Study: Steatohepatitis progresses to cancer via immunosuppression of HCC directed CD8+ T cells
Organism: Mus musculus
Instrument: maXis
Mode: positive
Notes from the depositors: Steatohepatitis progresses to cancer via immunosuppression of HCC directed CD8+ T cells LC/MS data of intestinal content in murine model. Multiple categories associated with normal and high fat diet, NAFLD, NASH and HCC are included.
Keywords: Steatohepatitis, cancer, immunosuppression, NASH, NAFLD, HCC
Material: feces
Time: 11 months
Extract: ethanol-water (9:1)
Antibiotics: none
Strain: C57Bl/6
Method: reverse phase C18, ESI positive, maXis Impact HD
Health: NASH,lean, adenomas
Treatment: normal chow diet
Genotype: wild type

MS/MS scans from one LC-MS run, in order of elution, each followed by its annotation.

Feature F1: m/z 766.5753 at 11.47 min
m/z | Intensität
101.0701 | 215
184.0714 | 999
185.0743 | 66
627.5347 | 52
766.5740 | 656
[M+H]+ of PC O-36:5, C44H80NO7P (rule-based lipid annotation).
Peak assignments: 184.0714 C5H15NO4P+; 627.5347 C41H71O4+; 766.5740 C44H81NO7P+ precursor

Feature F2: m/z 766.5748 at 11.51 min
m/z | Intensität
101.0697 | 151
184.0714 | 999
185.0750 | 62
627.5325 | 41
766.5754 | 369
Level 3: PC O-36:5 | C44H80NO7P | [M+H]+.
Peak assignments: 184.0714 C5H15NO4P+; 627.5325 C41H71O4+; 766.5754 C44H81NO7P+ precursor

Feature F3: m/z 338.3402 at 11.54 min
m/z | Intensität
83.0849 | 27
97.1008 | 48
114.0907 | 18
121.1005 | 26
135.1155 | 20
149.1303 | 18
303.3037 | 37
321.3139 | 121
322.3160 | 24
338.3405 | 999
FA 22:1 amide, C22H43NO, [M+H]+ (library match). Double-bond position and branching are not determined. Belongs to fatty acid amide.
Peak assignments: 83.0849 C6H11+; 97.1008 C7H13+; 114.0907 C6H12NO+; 121.1005 C9H13+; 135.1155 C10H15+; 149.1303 C11H17+; 303.3037 C22H39+ (loss of H2O + NH3); 321.3139 C22H41O+ (loss of NH3); 338.3405 C22H44NO+ precursor

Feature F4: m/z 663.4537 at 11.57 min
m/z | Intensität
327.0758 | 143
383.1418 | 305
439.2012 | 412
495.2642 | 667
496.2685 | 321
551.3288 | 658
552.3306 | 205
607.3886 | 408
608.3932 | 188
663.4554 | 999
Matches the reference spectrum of Tris(2,4-di-tert-butylphenyl)phosphate. Formula C42H63O4P, ion [M+H]+, structure CC(C)(C)c1ccc(OP(=O)(Oc2ccc(C(C)(C)C)cc2C(C)(C)C)Oc2ccc(C(C)(C)C)cc2C(C)(C)C)c(C(C)(C)C)c1. Belongs to Organic phosphoric acids and derivatives.
Peak assignments: 439.2012 C26H32O4P+; 495.2642 C30H40O4P+; 551.3288 C34H48O4P+; 607.3886 C38H56O4P+ (loss of C4H8); 663.4554 C42H64O4P+ precursor

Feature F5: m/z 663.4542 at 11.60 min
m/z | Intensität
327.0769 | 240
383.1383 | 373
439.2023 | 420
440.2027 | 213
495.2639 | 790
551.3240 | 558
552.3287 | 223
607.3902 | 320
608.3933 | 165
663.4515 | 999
[M+H]+, C42H63O4P, CC(C)(C)c1ccc(OP(=O)(Oc2ccc(C(C)(C)C)cc2C(C)(C)C)Oc2ccc(C(C)(C)C)cc2C(C)(C)C)c(C(C)(C)C)c1, Tris(2,4-di-tert-butylphenyl)phosphate [level 2]. Compound class: Organic phosphoric acids and derivatives.
Peak assignments: 383.1383 C22H24O4P+; 439.2023 C26H32O4P+; 495.2639 C30H40O4P+; 607.3902 C38H56O4P+ (loss of C4H8); 663.4515 C42H64O4P+ precursor

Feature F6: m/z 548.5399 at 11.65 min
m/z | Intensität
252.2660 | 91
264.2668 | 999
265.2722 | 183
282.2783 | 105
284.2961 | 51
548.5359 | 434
Lipid: Cer 18:1;O2/18:0 (C36H71NO3, [M+H-H2O]+).
Peak assignments: 252.2660 C17H34N+; 264.2668 C18H34N+; 282.2783 C18H36NO+; 548.5359 C36H70NO2+ precursor

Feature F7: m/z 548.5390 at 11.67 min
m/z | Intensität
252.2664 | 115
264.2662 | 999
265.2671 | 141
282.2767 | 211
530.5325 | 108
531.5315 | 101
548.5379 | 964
Cer 18:1;O2/18:0, C36H71NO3, [M+H-H2O]+; ceramide by its class-specific fragments.
Peak assignments: 252.2664 C17H34N+; 264.2662 C18H34N+; 282.2767 C18H36NO+; 548.5379 C36H70NO2+ precursor

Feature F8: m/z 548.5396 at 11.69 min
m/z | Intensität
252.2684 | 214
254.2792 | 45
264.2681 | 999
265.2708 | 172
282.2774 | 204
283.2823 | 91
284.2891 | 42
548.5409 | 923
Head-group and chain ions give ceramide: Cer 18:1;O2/18:0, C36H71NO3, [M+H-H2O]+.
Peak assignments: 252.2684 C17H34N+; 264.2681 C18H34N+; 282.2774 C18H36NO+; 548.5409 C36H70NO2+ precursor

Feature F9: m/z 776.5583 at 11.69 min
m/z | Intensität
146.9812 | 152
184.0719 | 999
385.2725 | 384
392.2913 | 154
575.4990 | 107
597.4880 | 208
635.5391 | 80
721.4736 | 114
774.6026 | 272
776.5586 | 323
The ion is C45H79NO7P+. Class: Glycerophospholipids. (p = 0.94).
Peak assignments: 184.0719 C5H15NO4P+; 385.2725 C25H37O3+; 575.4990 C37H67O4+; 597.4880 C39H65O4+; 635.5391 C43H71O3+; 776.5586 C45H79NO7P+ precursor

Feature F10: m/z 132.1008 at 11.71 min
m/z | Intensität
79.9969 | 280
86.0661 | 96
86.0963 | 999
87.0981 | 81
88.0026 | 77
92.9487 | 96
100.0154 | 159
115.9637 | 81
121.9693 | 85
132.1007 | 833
Likely formula C6H13NO2 ([M+H]+, ion C6H14NO2+). Class: Carboxylic acids and derivatives. (p = 0.94).
Peak assignments: 86.0963 C5H12N+ (loss of CH2O2); 132.1007 C6H14NO2+ precursor
Ranked candidates for C6H13NO2 [M+H]+: 0.50 Leucine, CC(C)CC(N)C(=O)O; 0.07 Isoleucine, CCC(C)C(N)C(=O)O; 0.43 none of these

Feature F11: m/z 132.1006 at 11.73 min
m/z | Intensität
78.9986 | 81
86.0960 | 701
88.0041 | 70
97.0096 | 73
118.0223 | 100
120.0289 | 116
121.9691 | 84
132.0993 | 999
Likely formula C6H13NO2 ([M+H]+, ion C6H14NO2+). Class: Carboxylic acids and derivatives. (p = 0.96).
Peak assignments: 86.0960 C5H12N+ (loss of CH2O2); 132.0993 C6H14NO2+ precursor
Ranked candidates for C6H13NO2 [M+H]+: 0.38 Leucine, CC(C)CC(N)C(=O)O; 0.03 Isoleucine, CCC(C)C(N)C(=O)O; 0.59 none of these

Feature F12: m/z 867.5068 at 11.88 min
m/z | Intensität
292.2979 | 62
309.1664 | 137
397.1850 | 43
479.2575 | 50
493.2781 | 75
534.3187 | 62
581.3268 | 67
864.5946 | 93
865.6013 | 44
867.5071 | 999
Unknown.

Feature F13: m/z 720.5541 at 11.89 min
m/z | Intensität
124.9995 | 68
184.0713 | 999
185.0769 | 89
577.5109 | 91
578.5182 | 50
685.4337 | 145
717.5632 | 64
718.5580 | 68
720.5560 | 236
Level 3: PC 31:0 | C39H78NO8P | [M+H]+.
Peak assignments: 124.9995 C2H6O4P+; 184.0713 C5H15NO4P+; 578.5182 C33H73NO4P+; 720.5560 C39H79NO8P+ precursor

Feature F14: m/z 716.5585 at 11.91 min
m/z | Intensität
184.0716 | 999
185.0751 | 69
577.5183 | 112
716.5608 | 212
Level 3: PC O-32:2 | C40H78NO7P | [M+H]+.
Peak assignments: 184.0716 C5H15NO4P+; 577.5183 C37H69O4+; 716.5608 C40H79NO7P+ precursor

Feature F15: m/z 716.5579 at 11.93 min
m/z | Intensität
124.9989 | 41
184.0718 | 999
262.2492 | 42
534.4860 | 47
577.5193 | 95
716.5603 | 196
[M+H]+ of PC O-32:2, C40H78NO7P (rule-based lipid annotation).
Peak assignments: 124.9989 C2H6O4P+; 184.0718 C5H15NO4P+; 262.2492 C18H32N+; 534.4860 C34H64NO3+; 577.5193 C37H69O4+; 716.5603 C40H79NO7P+ precursor

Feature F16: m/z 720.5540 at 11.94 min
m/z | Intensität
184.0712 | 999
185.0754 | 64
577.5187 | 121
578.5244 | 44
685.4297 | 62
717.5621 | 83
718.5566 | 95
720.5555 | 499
PC 31:0, C39H78NO8P, [M+H]+; phosphatidylcholine by its class-specific fragments.
Peak assignments: 184.0712 C5H15NO4P+; 577.5187 C37H69O4+; 720.5555 C39H79NO8P+ precursor

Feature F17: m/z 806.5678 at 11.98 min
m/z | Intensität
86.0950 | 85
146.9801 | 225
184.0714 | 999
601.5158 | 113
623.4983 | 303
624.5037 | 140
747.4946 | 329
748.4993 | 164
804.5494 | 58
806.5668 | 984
Likely formula C46H80NO8P ([M+H]+, ion C46H81NO8P+). Class: Glycerophospholipids. (p = 0.91).
Peak assignments: 86.0950 C5H12N+; 184.0714 C5H15NO4P+; 601.5158 C39H69O4+; 747.4946 C43H72O8P+ (loss of C3H9N); 806.5668 C46H81NO8P+ precursor

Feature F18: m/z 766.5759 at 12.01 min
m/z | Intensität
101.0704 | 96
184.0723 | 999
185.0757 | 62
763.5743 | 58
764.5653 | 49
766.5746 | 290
The ion is C44H81NO7P+. Class: Glycerophospholipids. (p = 1.00)

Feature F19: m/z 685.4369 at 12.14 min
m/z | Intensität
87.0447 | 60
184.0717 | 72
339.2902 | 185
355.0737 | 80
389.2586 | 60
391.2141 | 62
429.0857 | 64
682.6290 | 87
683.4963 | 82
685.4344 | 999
No annotation.

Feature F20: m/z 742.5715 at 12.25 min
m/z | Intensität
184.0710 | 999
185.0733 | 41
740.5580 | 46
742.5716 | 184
Likely formula C42H80NO7P ([M+H]+, ion C42H81NO7P+). Class: Glycerophospholipids. (p = 0.93).
Peak assignments: 184.0710 C5H15NO4P+; 742.5716 C42H81NO7P+ precursor

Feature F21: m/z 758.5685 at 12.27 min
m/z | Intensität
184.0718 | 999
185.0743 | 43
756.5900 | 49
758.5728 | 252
phosphatidylcholine; PC 34:2; C42H80NO8P; [M+H]+.
Peak assignments: 184.0718 C5H15NO4P+

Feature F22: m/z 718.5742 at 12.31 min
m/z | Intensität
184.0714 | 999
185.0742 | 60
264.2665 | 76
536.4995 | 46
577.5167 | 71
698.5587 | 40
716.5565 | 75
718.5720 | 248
Level 3: PC O-32:1 | C40H80NO7P | [M+H]+.
Peak assignments: 184.0714 C5H15NO4P+; 264.2665 C18H34N+; 536.4995 C34H66NO3+; 577.5167 C37H69O4+; 718.5720 C40H81NO7P+ precursor

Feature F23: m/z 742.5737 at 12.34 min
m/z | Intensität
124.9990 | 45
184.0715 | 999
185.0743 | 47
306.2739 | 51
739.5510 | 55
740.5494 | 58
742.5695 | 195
Likely formula C42H80NO7P ([M+H]+, ion C42H81NO7P+). Class: Glycerophospholipids. (p = 0.92).
Peak assignments: 124.9990 C2H6O4P+; 184.0715 C5H15NO4P+; 306.2739 C20H36NO+; 742.5695 C42H81NO7P+ precursor

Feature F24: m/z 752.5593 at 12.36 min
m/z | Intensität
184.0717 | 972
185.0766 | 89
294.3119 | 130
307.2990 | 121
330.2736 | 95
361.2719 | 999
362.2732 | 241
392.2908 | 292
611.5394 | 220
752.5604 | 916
The ion is C43H79NO7P+. Class: Glycerophospholipids. (p = 0.99).
Peak assignments: 184.0717 C5H15NO4P+; 294.3119 C20H40N+; 307.2990 C21H39O+; 361.2719 C23H37O3+; 611.5394 C41H71O3+; 752.5604 C43H79NO7P+ precursor

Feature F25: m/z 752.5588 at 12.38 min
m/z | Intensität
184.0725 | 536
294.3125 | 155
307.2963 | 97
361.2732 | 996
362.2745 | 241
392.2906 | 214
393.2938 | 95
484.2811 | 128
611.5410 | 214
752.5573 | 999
The ion is C43H79NO7P+. Class: Glycerophospholipids. (p = 1.00).
Peak assignments: 294.3125 C20H40N+; 307.2963 C21H39O+; 484.2811 C25H43NO6P+; 752.5573 C43H79NO7P+ precursor

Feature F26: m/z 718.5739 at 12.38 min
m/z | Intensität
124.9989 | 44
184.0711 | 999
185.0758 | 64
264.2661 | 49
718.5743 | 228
Level 3: PC O-32:1 | C40H80NO7P | [M+H]+.
Peak assignments: 124.9989 C2H6O4P+; 184.0711 C5H15NO4P+; 264.2661 C18H34N+; 718.5743 C40H81NO7P+ precursor

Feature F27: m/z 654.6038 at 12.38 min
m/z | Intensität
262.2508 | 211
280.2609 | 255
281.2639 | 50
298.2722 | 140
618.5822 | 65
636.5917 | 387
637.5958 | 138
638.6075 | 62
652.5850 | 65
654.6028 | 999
Likely formula C40H79NO5 ([M+H]+, ion C40H80NO5+). Class: Sphingolipids. (p = 0.94).
Peak assignments: 262.2508 C18H32N+; 280.2609 C18H34NO+; 298.2722 C18H36NO2+; 618.5822 C40H76NO3+ (loss of 2 H2O); 636.5917 C40H78NO4+ (loss of H2O); 654.6028 C40H80NO5+ precursor

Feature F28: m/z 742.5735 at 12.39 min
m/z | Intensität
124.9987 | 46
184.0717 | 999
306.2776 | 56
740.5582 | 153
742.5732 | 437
ether phosphatidylcholine; PC O-34:3; C42H80NO7P; [M+H]+.
Peak assignments: 124.9987 C2H6O4P+; 184.0717 C5H15NO4P+; 306.2776 C20H36NO+; 742.5732 C42H81NO7P+ precursor

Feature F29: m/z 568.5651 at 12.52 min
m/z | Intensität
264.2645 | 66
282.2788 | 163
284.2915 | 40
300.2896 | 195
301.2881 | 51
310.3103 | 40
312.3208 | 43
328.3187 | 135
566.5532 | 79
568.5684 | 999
Not annotated.

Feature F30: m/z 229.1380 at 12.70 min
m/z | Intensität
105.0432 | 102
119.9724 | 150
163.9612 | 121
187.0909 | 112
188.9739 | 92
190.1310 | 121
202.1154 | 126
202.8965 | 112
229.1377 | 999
No confident match or formula.

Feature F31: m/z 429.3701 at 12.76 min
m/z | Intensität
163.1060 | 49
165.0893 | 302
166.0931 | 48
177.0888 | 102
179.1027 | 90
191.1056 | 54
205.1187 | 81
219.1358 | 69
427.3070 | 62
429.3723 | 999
The ion is C29H49O2+. (p = 0.93).
Peak assignments: 165.0893 C10H13O2+; 177.0888 C11H13O2+; 191.1056 C12H15O2+; 205.1187 C13H17O2+; 219.1358 C14H19O2+; 429.3723 C29H49O2+ precursor

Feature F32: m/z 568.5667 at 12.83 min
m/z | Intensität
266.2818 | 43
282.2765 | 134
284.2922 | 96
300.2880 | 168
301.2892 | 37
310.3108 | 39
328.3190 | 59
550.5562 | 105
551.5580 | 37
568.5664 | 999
The ion is C36H74NO3+. (p = 0.92).
Peak assignments: 266.2818 C18H36N+; 282.2765 C18H36NO+; 284.2922 C18H38NO+; 300.2880 C18H38NO2+; 310.3108 C20H40NO+; 328.3190 C20H42NO2+; 550.5562 C36H72NO2+ (loss of H2O); 568.5664 C36H74NO3+ precursor

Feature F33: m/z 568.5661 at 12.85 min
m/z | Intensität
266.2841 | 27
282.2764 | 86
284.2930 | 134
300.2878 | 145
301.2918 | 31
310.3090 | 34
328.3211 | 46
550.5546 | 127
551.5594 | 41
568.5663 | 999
The ion is C36H74NO3+. (p = 0.92).
Peak assignments: 266.2841 C18H36N+; 282.2764 C18H36NO+; 284.2930 C18H38NO+; 300.2878 C18H38NO2+; 310.3090 C20H40NO+; 328.3211 C20H42NO2+; 550.5546 C36H72NO2+ (loss of H2O); 568.5663 C36H74NO3+ precursor

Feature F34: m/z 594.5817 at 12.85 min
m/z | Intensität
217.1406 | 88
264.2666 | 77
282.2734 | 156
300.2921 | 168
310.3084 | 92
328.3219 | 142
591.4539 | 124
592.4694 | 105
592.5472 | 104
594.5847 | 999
Cer 18:1;O2/20:0, C38H75NO3, [M+H]+; ceramide by its class-specific fragments.
Peak assignments: 264.2666 C18H34N+; 310.3084 C20H40NO+

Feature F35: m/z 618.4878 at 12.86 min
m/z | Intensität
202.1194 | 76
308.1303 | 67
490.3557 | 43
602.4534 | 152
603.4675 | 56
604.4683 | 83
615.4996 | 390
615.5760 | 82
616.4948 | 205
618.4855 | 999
No confident match or formula.

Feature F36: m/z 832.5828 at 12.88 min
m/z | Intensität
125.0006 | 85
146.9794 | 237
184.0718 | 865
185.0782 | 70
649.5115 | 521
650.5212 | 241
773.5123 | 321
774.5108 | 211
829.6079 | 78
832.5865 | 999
No annotation.

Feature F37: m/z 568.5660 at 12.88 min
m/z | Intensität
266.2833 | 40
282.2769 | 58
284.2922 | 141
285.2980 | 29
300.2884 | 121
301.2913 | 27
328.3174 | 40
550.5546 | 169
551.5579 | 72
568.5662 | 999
Level 3: C36H73NO3 | [M+H]+ | Cer 36:0;O2 or isomer. Belongs to ceramide.
Peak assignments: 266.2833 C18H36N+; 284.2922 C18H38NO+; 550.5546 C36H72NO2+ (loss of H2O); 568.5662 C36H74NO3+ precursor

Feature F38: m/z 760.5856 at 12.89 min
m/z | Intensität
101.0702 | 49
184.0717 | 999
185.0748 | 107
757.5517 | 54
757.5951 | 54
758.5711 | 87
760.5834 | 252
PC 34:1, C42H82NO8P, [M+H]+; phosphatidylcholine by its class-specific fragments.
Peak assignments: 184.0717 C5H15NO4P+; 760.5834 C42H83NO8P+ precursor
